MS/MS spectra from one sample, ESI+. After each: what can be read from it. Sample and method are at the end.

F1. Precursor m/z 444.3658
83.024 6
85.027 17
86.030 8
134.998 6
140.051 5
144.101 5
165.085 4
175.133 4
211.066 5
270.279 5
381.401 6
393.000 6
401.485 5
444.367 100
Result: acylcarnitine; CAR 18:0;O; C25H49NO5; [M+H]+. The places of the oxygens and of any double bond are not determined. It comes off at 4.7 min.
Fragment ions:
  444.367 precursor
  270.279 C17H36NO+
  175.133 C9H19O3+
  144.101 C7H14NO2+

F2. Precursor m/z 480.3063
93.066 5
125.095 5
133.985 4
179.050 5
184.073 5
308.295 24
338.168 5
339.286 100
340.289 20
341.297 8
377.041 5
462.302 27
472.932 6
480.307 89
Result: LPE 18:1, C23H46NO7P, [M+H]+; lysophosphatidylethanolamine by its class-specific fragments. It comes off at 4.5 min.
Fragment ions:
  480.307 precursor
  339.286 C21H39O3+
  308.295 C20H38NO+
  125.095 C8H13O+

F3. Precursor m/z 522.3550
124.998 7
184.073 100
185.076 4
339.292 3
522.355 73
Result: Ion formula C26H53NO7P+; adduct and structure open. Likely class: Glycerophospholipids. Estimated probability 1.00. It comes off at 4.4 min.
Fragment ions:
  522.355 precursor
  184.073 C5H15NO4P+

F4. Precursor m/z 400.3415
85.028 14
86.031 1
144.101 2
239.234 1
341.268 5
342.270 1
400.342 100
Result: Level 3: CAR 16:0 | C23H45NO4 | [M+H]+. The spectrum gives chain length, not branching or attachment site. It comes off at 4.8 min.
Fragment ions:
  400.342 precursor
  341.268 C20H37O4+
  239.234 C16H31O+
  144.101 C7H14NO2+
  85.028 C4H5O2+

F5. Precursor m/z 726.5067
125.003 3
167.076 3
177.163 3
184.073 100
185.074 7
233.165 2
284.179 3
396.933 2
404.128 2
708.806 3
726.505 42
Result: [M+H]+ of PC 32:4, C40H72NO8P (rule-based lipid annotation). It comes off at 9.3 min.
Fragment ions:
  726.505 precursor
  184.073 C5H15NO4P+

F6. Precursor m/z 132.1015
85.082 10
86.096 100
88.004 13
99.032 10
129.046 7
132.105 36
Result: Likely formula C6H13NO2 ([M+H]+, ion C6H14NO2+). Likely class: Carboxylic acids and derivatives. Estimated probability 0.95. It comes off at 5.3 min.
Fragment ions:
  86.096 C5H12N+
Possible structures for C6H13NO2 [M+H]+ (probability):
  Isoleucine, CCC(C)C(N)C(=O)O: 0.30
  Leucine, CC(C)CC(N)C(=O)O: 0.05
  something else: 0.65

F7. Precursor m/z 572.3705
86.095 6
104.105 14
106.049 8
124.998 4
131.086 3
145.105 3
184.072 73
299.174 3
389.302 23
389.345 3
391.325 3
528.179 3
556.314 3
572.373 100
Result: Fragments are those of a lysophosphatidylcholine. Mass fits LPC 22:4, C30H54NO7P, as [M+H]+. It comes off at 4.8 min.
Fragment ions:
  572.373 precursor
  389.302 C25H41O3+
  184.072 C5H15NO4P+
  131.086 C10H11+
  106.049 C3H8NO3+
  86.095 C5H12N+

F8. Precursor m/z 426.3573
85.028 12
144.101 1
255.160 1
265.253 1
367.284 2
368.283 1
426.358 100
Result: Fragments are those of a acylcarnitine. Mass fits CAR 18:1, C25H47NO4, as [M+H]+. It comes off at 5.1 min.
Fragment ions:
  426.358 precursor
  367.284 C22H39O4+
  265.253 C18H33O+
  144.101 C7H14NO2+
  85.028 C4H5O2+

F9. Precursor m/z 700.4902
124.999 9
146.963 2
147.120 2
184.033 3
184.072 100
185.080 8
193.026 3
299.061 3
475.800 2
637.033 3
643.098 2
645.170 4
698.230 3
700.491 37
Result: Fragments are those of a phosphatidylcholine. Mass fits PC 30:3, C38H70NO8P, as [M+H]+. It comes off at 9.1 min.
Fragment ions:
  700.491 precursor
  185.080 C9H13O4+
  184.072 C5H15NO4P+
  124.999 C2H6O4P+

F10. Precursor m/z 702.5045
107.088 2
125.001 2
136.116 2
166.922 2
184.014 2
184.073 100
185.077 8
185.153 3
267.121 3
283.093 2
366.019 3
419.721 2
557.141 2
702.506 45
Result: [M+H]+ of PC 30:2, C38H72NO8P (rule-based lipid annotation). It comes off at 9.5 min.
Fragment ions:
  702.506 precursor
  184.073 C5H15NO4P+

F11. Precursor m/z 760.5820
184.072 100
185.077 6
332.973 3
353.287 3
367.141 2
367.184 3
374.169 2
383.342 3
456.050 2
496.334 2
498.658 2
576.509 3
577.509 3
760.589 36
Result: [M+H]+ of PC 34:1, C42H82NO8P (rule-based lipid annotation). It comes off at 7.8 min.
Fragment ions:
  760.589 precursor
  184.072 C5H15NO4P+

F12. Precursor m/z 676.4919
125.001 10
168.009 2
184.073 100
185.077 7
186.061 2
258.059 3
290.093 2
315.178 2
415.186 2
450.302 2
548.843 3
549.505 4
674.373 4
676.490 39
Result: Fragments are those of a phosphatidylcholine. Mass fits PC 28:1, C36H70NO8P, as [M+H]+. It comes off at 9.3 min.
Fragment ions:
  676.490 precursor
  184.073 C5H15NO4P+

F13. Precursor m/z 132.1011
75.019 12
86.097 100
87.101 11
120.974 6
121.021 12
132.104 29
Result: Likely formula C6H13NO2 ([M+H]+, ion C6H14NO2+). Likely class: Carboxylic acids and derivatives. Estimated probability 0.92. It comes off at 4.4 min.
Fragment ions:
  86.097 C5H12N+
Possible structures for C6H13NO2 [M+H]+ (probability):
  Leucine, CC(C)CC(N)C(=O)O: 0.30
  Isoleucine, CCC(C)C(N)C(=O)O: 0.04
  something else: 0.66

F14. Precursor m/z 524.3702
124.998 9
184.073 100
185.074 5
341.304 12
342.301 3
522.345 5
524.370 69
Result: Ion formula C26H55NO7P+; adduct and structure open. Likely class: Glycerophospholipids. Estimated probability 1.00. It comes off at 5.2 min.
Fragment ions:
  524.370 precursor
  341.304 C21H41O3+
  184.073 C5H15NO4P+
  124.998 C2H6O4P+

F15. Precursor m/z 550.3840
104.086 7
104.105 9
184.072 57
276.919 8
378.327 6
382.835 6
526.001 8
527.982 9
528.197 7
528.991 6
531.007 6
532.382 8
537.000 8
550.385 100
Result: Fragments are those of a lysophosphatidylcholine. Mass fits LPC 20:1, C28H56NO7P, as [M+H]+. It comes off at 5.6 min.
Fragment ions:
  550.385 precursor
  184.072 C5H15NO4P+
  104.105 C5H14NO+

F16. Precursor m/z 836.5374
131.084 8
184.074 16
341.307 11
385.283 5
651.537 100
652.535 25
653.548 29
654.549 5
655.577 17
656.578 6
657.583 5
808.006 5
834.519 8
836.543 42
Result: [M+H]+ of PS 40:6, C46H78NO10P (rule-based lipid annotation). Sum composition; the individual chains are not resolved. It comes off at 9.7 min.
Fragment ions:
  836.543 precursor
  653.548 C43H73O4+
  385.283 C22H42O3P+
  341.307 C24H39N+•

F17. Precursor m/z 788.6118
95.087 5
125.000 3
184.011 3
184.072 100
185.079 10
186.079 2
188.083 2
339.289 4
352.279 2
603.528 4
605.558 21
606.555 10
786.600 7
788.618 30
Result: Level 3: PC 36:1 | C44H86NO8P | [M+H]+. It comes off at 9.2 min.
Fragment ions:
  788.618 precursor
  605.558 C36H78O4P+
  339.289 C21H39O3+
  185.079 C9H13O4+
  184.072 C5H15NO4P+

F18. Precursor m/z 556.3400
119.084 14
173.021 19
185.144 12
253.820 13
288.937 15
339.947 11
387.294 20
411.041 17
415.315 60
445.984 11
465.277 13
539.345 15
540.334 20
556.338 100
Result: [M+H]+ of LPE 24:5, C29H50NO7P (rule-based lipid annotation). It comes off at 5.1 min.
Fragment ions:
  556.338 precursor
  173.021 C3H10O6P+

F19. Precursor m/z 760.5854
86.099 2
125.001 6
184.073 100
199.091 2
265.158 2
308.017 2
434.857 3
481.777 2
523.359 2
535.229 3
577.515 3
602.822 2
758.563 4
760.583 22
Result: PC 34:1, C42H82NO8P, [M+H]+; phosphatidylcholine by its class-specific fragments. Sum composition; the individual chains are not resolved. It comes off at 7.5 min.
Fragment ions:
  760.583 precursor
  184.073 C5H15NO4P+

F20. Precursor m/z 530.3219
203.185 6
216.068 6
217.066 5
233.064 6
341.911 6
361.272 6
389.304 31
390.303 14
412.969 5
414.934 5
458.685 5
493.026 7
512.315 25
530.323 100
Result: [M+H]+ of LPE 22:4, C27H48NO7P (rule-based lipid annotation). The chain is known only by its carbons and double bonds. It comes off at 4.7 min.
Fragment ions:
  530.323 precursor
  389.304 C25H41O3+
  361.272 C23H37O3+

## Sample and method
Organism or sample type: Mus musculus
Instrument: maXis
Health: autism spectrum disorder model
Project: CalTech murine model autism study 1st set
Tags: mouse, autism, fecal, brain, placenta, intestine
